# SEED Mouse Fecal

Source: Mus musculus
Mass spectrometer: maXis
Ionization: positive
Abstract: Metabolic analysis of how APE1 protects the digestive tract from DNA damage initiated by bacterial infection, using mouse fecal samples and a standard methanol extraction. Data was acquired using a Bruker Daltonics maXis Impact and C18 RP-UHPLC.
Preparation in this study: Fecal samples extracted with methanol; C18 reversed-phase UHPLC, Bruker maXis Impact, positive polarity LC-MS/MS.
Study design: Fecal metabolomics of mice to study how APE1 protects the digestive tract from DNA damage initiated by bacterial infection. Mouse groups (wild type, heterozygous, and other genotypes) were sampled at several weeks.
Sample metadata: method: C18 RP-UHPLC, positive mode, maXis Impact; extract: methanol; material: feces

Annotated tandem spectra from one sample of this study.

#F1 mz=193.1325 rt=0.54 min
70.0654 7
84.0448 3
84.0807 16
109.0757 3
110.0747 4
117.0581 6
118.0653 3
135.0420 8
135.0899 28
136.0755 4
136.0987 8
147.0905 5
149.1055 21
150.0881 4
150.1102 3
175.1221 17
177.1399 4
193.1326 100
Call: Ion formula probably C11H17N2O+. Estimated probability 0.85.
Peak assignments: 70.0654 C4H8N+; 84.0448 C4H6NO+; 84.0807 C5H10N+; 109.0757 C6H9N2+ loss of C5H8O; 118.0653 C8H8N+ loss of C3H9NO; 135.0899 C8H11N2+ loss of C3H6O; 136.0755 C8H10NO+ loss of C3H7N; 147.0905 C9H11N2+ loss of C2H6O; 149.1055 C9H13N2+ loss of C2H4O; 175.1221 C11H15N2+ loss of H2O; 193.1326 C11H17N2O+ precursor

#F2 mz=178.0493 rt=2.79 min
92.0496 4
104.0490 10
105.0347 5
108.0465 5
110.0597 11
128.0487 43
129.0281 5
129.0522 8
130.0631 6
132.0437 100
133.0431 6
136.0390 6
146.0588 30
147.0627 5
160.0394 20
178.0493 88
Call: C9H8NO3+; most likely C9H7NO3 as [M+H]+. No structure assigned. Estimated probability 0.99.
Peak assignments: 92.0496 C6H6N+ loss of C3H2O3; 104.0490 C7H6N+ loss of C2H2O3; 105.0347 C7H5O+ loss of C2H3NO2; 132.0437 C8H6NO+ loss of CH2O2; 136.0390 C7H6NO2+ loss of C2H2O; 160.0394 C9H6NO2+ loss of H2O; 178.0493 C9H8NO3+ precursor
Candidates for C9H7NO3 [M+H]+, with the chance of each: 4,8-dihydroxy-1H-quinolin-2-one, O=c1cc(O)c2cccc(O)c2[nH]1: 0.12; 4,6-dihydroxy-1H-quinolin-2-one, O=c1cc(O)c2cc(O)ccc2[nH]1: 0.05; other: 0.83

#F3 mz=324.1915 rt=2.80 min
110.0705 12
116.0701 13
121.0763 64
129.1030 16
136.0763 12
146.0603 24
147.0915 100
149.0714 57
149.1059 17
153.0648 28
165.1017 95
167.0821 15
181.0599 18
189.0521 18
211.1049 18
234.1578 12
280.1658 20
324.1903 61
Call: C16H26N3O4+; most likely C16H25N3O4 as [M+H]+. No structure assigned. Estimated probability 0.75.
Peak assignments: 110.0705 C5H8N3+; 116.0701 C5H10NO2+; 121.0763 C7H9N2+; 129.1030 C6H13N2O+; 136.0763 C8H10NO+; 146.0603 C9H8NO+; 147.0915 C9H11N2+; 149.0714 C8H9N2O+; 149.1059 C9H13N2+; 153.0648 C7H9N2O2+; 165.1017 C9H13N2O+; 167.0821 C8H11N2O2+; 181.0599 C8H9N2O3+; 234.1578 C13H20N3O+ loss of C3H6O3; 280.1658 C14H22N3O3+ loss of C2H4O; 324.1903 C16H26N3O4+ precursor

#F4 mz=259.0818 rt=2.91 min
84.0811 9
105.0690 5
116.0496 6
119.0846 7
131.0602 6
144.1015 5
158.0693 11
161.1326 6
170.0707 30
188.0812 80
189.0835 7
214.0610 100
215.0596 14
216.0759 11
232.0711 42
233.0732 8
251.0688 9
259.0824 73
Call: C12H11N4O3+; most likely C12H10N4O3 as [M+H]+. No structure assigned. Estimated probability 0.94.
Peak assignments: 105.0690 C8H9+; 116.0496 C8H6N+; 119.0846 C9H11+; 131.0602 C8H7N2+; 158.0693 C9H8N3+; 170.0707 C10H8N3+ loss of C2H3NO3; 188.0812 C10H10N3O+ loss of C2HNO2; 214.0610 C11H8N3O2+ loss of CH3NO; 216.0759 C11H10N3O2+ loss of HNCO; 232.0711 C11H10N3O3+ loss of HCN; 259.0824 C12H11N4O3+ precursor
Candidates for C12H10N4O3 [M+H]+, with the chance of each: 11-hydroxylumichrome, Cc1cc2nc3[nH]c(=O)[nH]c(=O)c3nc2cc1CO: 0.30; 8-(hydroxymethyl)-7-methyl-1H-benzo[g]pteridine-2,4-dione, Cc1cc2nc3c(=O)[nH]c(=O)nc-3[nH]c2cc1CO (in silico): 0.06; other: 0.64

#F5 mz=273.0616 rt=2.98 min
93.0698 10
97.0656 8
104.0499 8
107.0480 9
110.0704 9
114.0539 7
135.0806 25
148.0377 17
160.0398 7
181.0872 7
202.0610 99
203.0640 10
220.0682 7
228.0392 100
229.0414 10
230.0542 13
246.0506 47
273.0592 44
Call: C12H9N4O4+; most likely C12H8N4O4 as [M+H]+. No structure assigned. Estimated probability 0.96.
Peak assignments: 104.0499 C7H6N+; 160.0398 C9H6NO2+; 202.0610 C10H8N3O2+ loss of C2HNO2; 228.0392 C11H6N3O3+ loss of CH3NO; 230.0542 C11H8N3O3+ loss of HNCO; 246.0506 C11H8N3O4+ loss of HCN; 273.0592 C12H9N4O4+ precursor
Candidates for C12H8N4O4 [M+H]+, with the chance of each: 4-(2,6-dioxo-3,7-dihydropurin-8-yl)benzoic acid, O=C(O)c1ccc(-c2nc3[nH]c(=O)[nH]c(=O)c3[nH]2)cc1: 0.16; 10-methyl-2,4-dioxobenzo[g]pteridine-7-carboxylic acid, Cn1c2nc(=O)[nH]c(=O)c-2nc2cc(C(=O)O)ccc21: 0.15; 7-methyl-2,4-dioxo-1H-benzo[g]pteridine-8-carboxylic acid, Cc1cc2nc3c(=O)[nH]c(=O)[nH]c3nc2cc1C(=O)O: 0.07; other: 0.62

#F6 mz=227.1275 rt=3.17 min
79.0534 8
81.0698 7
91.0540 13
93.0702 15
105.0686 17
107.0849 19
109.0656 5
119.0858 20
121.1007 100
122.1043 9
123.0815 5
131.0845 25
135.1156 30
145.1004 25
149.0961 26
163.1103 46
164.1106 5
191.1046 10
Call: C12H19O4+; most likely C12H18O4 as [M+H]+. No structure assigned. Estimated probability 0.93.
Peak assignments: 79.0534 C6H7+; 81.0698 C6H9+; 91.0540 C7H7+; 93.0702 C7H9+; 105.0686 C8H9+; 107.0849 C8H11+; 109.0656 C7H9O+; 119.0858 C9H11+; 121.1007 C9H13+; 123.0815 C8H11O+; 131.0845 C10H11+ loss of C2H8O4; 135.1156 C10H15+ loss of C2H4O4; 145.1004 C11H13+ loss of CH6O4; 149.0961 C10H13O+ loss of C2H6O3; 163.1103 C11H15O+ loss of CH2O2 + H2O; 191.1046 C12H15O2+ loss of 2 H2O
Candidates for C12H18O4 [M+H]+, with the chance of each: 12-hydroxyjasmonic acid, O=C(O)CC1CCC(=O)C1CC=CCCO: 0.16; 5-[4-(5-oxooxolan-2-yl)butyl]oxolan-2-one, O=C1CCC(CCCCC2CCC(=O)O2)O1: 0.10; 3-(2-oxo-1-oxaspiro[4.5]decan-4-yl)propanoic acid, O=C(O)CCC1CC(=O)OC12CCCCC2: 0.03; other: 0.71

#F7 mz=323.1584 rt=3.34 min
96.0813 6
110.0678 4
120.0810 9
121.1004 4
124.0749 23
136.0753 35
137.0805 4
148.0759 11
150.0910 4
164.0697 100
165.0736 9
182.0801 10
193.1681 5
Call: The ion is C16H23N2O5+. Estimated probability 0.98.
Peak assignments: 96.0813 C6H10N+; 120.0810 C8H10N+; 121.1004 C9H13+; 124.0749 C7H10NO+; 136.0753 C8H10NO+; 148.0759 C9H10NO+; 150.0910 C9H12NO+; 164.0697 C9H10NO2+; 182.0801 C9H12NO3+; 193.1681 C12H21N2+

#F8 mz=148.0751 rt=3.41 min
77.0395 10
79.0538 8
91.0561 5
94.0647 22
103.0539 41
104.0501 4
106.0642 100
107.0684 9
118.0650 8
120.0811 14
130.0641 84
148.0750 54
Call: The ion is C9H10NO+. Estimated probability 1.00.
Peak assignments: 77.0395 C6H5+ loss of C3H5NO; 79.0538 C6H7+ loss of C3H3NO; 94.0647 C6H8N+ loss of C3H2O; 103.0539 C8H7+ loss of CH3NO; 104.0501 C7H6N+ loss of C2H4O; 106.0642 C7H8N+ loss of C2H2O; 118.0650 C8H8N+ loss of CH2O; 120.0811 C8H10N+ loss of CO; 130.0641 C9H8N+ loss of H2O; 148.0750 C9H10NO+ precursor

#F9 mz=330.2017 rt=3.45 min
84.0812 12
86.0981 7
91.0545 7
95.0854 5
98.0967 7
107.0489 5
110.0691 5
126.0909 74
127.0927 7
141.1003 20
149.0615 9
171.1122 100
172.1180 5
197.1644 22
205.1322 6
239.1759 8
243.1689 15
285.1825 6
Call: The ion is C15H28N3O5+. Estimated probability 0.92.
Peak assignments: 84.0812 C5H10N+; 91.0545 C7H7+; 95.0854 C7H11+; 98.0967 C6H12N+; 107.0489 C7H7O+; 126.0909 C7H12NO+; 141.1003 C7H13N2O+; 171.1122 C8H15N2O2+; 197.1644 C11H21N2O+; 205.1322 C12H17N2O+; 239.1759 C13H23N2O2+ loss of C2H5NO3; 243.1689 C12H23N2O3+ loss of C3H5NO2; 285.1825 C14H25N2O4+ loss of CH3NO

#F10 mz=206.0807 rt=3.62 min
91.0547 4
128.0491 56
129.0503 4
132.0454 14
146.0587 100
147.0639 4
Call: C11H12NO3+; most likely C11H11NO3 as [M+H]+. No structure assigned. Estimated probability 0.75.
Peak assignments: 91.0547 C7H7+; 128.0491 C9H6N+ loss of C2H6O3; 132.0454 C8H6NO+ loss of C3H6O2; 146.0587 C9H8NO+ loss of C2H4O2

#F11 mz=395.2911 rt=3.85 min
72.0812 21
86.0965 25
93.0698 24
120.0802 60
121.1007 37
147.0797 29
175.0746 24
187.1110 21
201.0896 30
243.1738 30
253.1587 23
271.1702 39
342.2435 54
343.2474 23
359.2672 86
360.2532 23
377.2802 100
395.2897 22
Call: C22H39N2O4+; most likely C22H38N2O4 as [M+H]+. No structure assigned. Estimated probability 0.83.
Peak assignments: 72.0812 C4H10N+; 86.0965 C5H12N+; 93.0698 C7H9+; 120.0802 C8H10N+; 121.1007 C9H13+; 147.0797 C10H11O+; 175.0746 C11H11O2+; 187.1110 C13H15O+; 201.0896 C13H13O2+; 342.2435 C22H32NO2+ loss of 2 H2O + NH3; 359.2672 C22H35N2O2+ loss of 2 H2O; 360.2532 C22H34NO3+ loss of H2O + NH3; 377.2802 C22H37N2O3+ loss of H2O; 395.2897 C22H39N2O4+ precursor
Candidates for C22H38N2O4 [M+H]+, with the chance of each: CCCCCC(O)C=CC1C(O)CC(=O)C1CC=CCC(=O)NCCCCN (in silico): 0.10; other: 0.90

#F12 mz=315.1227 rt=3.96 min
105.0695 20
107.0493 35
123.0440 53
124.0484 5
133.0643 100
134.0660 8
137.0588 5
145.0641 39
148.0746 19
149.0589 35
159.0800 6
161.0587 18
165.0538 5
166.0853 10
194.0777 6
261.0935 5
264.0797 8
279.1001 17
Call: C18H19O5+; most likely C18H18O5 as [M+H]+. No structure assigned. Estimated probability 0.93.
Peak assignments: 105.0695 C8H9+; 107.0493 C7H7O+; 123.0440 C7H7O2+; 133.0643 C9H9O+; 137.0588 C8H9O2+; 145.0641 C10H9O+; 149.0589 C9H9O2+; 159.0800 C11H11O+; 161.0587 C10H9O2+; 165.0538 C9H9O3+; 279.1001 C18H15O3+ loss of 2 H2O
Candidates for C18H18O5 [M+H]+, with the chance of each: 5-Hydroxyenterolactone, O=C1OCC(Cc2cccc(O)c2)C1Cc1cc(O)cc(O)c1: 0.21; 4'-Hydroxyenterolactone, O=C1OCC(Cc2ccc(O)c(O)c2)C1Cc1cccc(O)c1: 0.10; 4-Hydroxyenterolactone, O=C1OCC(Cc2cccc(O)c2)C1Cc1ccc(O)c(O)c1: 0.08; 2-Hydroxyenterolactone, O=C1OCC(Cc2cccc(O)c2)C1Cc1cccc(O)c1O: 0.04; 6-Hydroxyenterolactone, O=C1OCC(Cc2cccc(O)c2)C1Cc1cc(O)ccc1O: 0.04; other: 0.53

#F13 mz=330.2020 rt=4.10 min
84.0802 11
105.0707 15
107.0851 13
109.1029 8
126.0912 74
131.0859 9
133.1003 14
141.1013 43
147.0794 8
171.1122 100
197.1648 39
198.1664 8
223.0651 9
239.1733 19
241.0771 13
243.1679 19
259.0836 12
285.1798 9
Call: The ion is C15H28N3O5+. Estimated probability 0.92.
Peak assignments: 84.0802 C5H10N+; 105.0707 C8H9+; 107.0851 C8H11+; 126.0912 C7H12NO+; 131.0859 C10H11+; 133.1003 C10H13+; 141.1013 C7H13N2O+; 147.0794 C10H11O+; 171.1122 C8H15N2O2+; 197.1648 C11H21N2O+; 239.1733 C13H23N2O2+ loss of C2H5NO3; 243.1679 C12H23N2O3+ loss of C3H5NO2; 285.1798 C14H25N2O4+ loss of CH3NO

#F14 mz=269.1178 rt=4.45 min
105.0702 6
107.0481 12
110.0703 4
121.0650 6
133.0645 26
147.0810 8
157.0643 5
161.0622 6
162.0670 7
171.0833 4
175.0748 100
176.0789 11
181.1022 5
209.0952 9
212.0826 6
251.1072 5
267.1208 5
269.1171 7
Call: The ion is C17H17O3+. Estimated probability 1.00.
Peak assignments: 105.0702 C8H9+; 107.0481 C7H7O+; 121.0650 C8H9O+; 133.0645 C9H9O+; 147.0810 C10H11O+; 157.0643 C11H9O+; 175.0748 C11H11O2+ loss of C6H6O; 181.1022 C14H13+ loss of C3H4O3; 209.0952 C15H13O+ loss of C2H4O2; 251.1072 C17H15O2+ loss of H2O; 269.1171 C17H17O3+ precursor
Candidates for C17H18O4 [M+H-H2O]+, with the chance of each: Diphenolic acid, CC(CCC(=O)O)(c1ccc(O)cc1)c1ccc(O)cc1: 0.30; other: 0.70

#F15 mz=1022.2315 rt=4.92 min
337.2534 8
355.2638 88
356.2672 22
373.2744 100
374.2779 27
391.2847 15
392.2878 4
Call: Unknown.

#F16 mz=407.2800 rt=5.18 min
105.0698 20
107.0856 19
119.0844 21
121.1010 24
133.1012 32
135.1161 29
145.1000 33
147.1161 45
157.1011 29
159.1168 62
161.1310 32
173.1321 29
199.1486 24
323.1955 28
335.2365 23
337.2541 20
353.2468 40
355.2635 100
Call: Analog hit: 1beta,3alpha,7alpha-Trihydroxy-5beta-cholan-24-oic Acid | CC(CCC(=O)O)C1CCC2C3C(O)CC4CC(O)CC(O)C4(C)C3CCC12C | [M+H-2H2O]+ | delta +34.0055 | +H2O2. That gives C24H39O5+. Suggests two hydroxyls across a double bond. The scaffold is a hypothesis.
Peak assignments: 105.0698 C8H9+; 107.0856 C8H11+; 119.0844 C9H11+; 121.1010 C9H13+; 133.1012 C10H13+; 135.1161 C10H15+; 145.1000 C11H13+; 147.1161 C11H15+; 157.1011 C12H13+; 159.1168 C12H15+; 161.1310 C12H17+; 173.1321 C13H17+; 199.1486 C15H19+; 353.2468 C24H33O2+ loss of 3 H2O

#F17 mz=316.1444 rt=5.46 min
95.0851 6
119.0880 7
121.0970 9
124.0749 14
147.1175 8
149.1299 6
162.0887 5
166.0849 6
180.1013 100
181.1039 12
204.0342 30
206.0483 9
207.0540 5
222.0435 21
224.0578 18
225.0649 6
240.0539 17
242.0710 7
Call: No confident match or formula.

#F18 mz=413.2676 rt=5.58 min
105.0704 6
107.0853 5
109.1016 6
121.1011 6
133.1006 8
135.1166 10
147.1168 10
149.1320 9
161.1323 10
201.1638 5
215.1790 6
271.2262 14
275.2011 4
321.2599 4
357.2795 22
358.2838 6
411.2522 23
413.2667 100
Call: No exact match. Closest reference: ChenoDeoxyCholic acid, CC(CCC(=O)O)C1CCC2C3C(O)CC4CC(O)CCC4(C)C3CCC12C ([M+Na]+ 415.2819), shifted by -2.0157 (-H2). Likely C24H38O4, observed as [M+Na]+. The scaffold is a hypothesis.
Peak assignments: 105.0704 C8H9+; 107.0853 C8H11+; 109.1016 C8H13+; 121.1011 C9H13+; 133.1006 C10H13+; 135.1166 C10H15+; 147.1168 C11H15+; 149.1320 C11H17+; 161.1323 C12H17+; 201.1638 C15H21+; 215.1790 C16H23+; 275.2011 C18H27O2+; 321.2599 C24H33+ loss of H5NaO4; 413.2667 C24H38NaO4+ precursor

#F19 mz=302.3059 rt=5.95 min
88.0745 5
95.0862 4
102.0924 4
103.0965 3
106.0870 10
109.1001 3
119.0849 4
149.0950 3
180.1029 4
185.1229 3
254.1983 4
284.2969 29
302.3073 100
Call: The ion is C18H40NO2+. Estimated probability 1.00.
Peak assignments: 95.0862 C7H11+; 109.1001 C8H13+; 284.2969 C18H38NO+ loss of H2O; 302.3073 C18H40NO2+ precursor

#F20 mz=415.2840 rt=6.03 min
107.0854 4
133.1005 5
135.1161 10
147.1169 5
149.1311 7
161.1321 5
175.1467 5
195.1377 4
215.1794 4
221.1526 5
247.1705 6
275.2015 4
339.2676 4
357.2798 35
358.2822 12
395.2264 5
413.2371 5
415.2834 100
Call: [M+Na]+ of C24H40O4: ChenoDeoxyCholic acid, CC(CCC(=O)O)C1CCC2C3C(O)CC4CC(O)CCC4(C)C3CCC12C, or an isomer much like it. Class: Steroids and steroid derivatives. Estimated probability 0.95.
Peak assignments: 107.0854 C8H11+; 133.1005 C10H13+; 135.1161 C10H15+; 147.1169 C11H15+; 161.1321 C12H17+; 195.1377 C12H19O2+; 215.1794 C16H23+; 247.1705 C16H23O2+; 275.2015 C18H27O2+; 357.2798 C24H37O2+ loss of H3NaO2; 415.2834 C24H40NaO4+ precursor
Candidates for C24H40O4 [M+Na]+, with the chance of each: Deoxycholic acid, CC(CCC(=O)O)C1CCC2C3CCC4CC(O)CCC4(C)C3CC(O)C12C: 0.30; ChenoDeoxyCholic acid, CC(CCC(=O)O)C1CCC2C3C(O)CC4CC(O)CCC4(C)C3CCC12C: 0.06; CC(CCC(=O)O)C1CCC2C3CCC4CC(O)CCC4(C)C3C(O)CC12C: 0.05; Hyodeoxycholic acid, CC(CCC(=O)O)C1CCC2C3CC(O)C4CC(O)CCC4(C)C3CCC12C: 0.03; other: 0.56

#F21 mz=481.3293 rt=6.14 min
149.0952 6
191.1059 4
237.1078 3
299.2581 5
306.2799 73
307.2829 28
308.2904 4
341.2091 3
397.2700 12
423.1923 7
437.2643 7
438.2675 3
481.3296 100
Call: Unknown.

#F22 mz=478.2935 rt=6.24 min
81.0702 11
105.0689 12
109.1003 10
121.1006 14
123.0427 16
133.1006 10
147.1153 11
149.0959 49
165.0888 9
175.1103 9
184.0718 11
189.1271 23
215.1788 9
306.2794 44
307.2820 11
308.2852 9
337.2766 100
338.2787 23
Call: The ion is C23H45NO7P+. Estimated probability 0.96.
Peak assignments: 81.0702 C6H9+; 105.0689 C8H9+; 109.1003 C8H13+; 121.1006 C9H13+; 123.0427 C7H7O2+; 133.1006 C10H13+; 147.1153 C11H15+; 149.0959 C10H13O+; 175.1103 C12H15O+; 184.0718 C5H15NO4P+; 189.1271 C13H17O+; 215.1788 C16H23+; 306.2794 C20H36NO+

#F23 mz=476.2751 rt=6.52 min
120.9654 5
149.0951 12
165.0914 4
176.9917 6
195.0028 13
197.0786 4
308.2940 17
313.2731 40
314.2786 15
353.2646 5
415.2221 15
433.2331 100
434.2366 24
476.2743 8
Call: C21H44NO7P, [M+Na]+: LPE 16:0 or an isomer (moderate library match).
Peak assignments: 176.9917 C3H7NaO5P+; 313.2731 C19H37O3+; 353.2646 C19H38NaO4+; 415.2221 C19H37NaO6P+ loss of C2H7NO; 433.2331 C19H39NaO7P+ loss of C2H5N; 476.2743 C21H44NNaO7P+ precursor

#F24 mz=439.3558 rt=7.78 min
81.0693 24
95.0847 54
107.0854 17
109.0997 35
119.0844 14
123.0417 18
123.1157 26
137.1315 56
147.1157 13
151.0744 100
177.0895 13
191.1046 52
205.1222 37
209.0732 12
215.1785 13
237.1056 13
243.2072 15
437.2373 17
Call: The ion is C30H47O2+. Estimated probability 1.00.
Peak assignments: 81.0693 C6H9+; 95.0847 C7H11+; 107.0854 C8H11+; 109.0997 C8H13+; 119.0844 C9H11+; 123.1157 C9H15+; 137.1315 C10H17+; 147.1157 C11H15+; 151.0744 C9H11O2+; 177.0895 C11H13O2+; 191.1046 C12H15O2+; 205.1222 C13H17O2+; 215.1785 C16H23+
Candidates for C30H48O3 [M+H-H2O]+, with the chance of each: Betulinic Acid, C=C(C)C1CCC2(C(=O)O)CCC3(C)C(CCC4C5(C)CCC(O)C(C)(C)C5CCC43C)C12: 0.20; other: 0.80
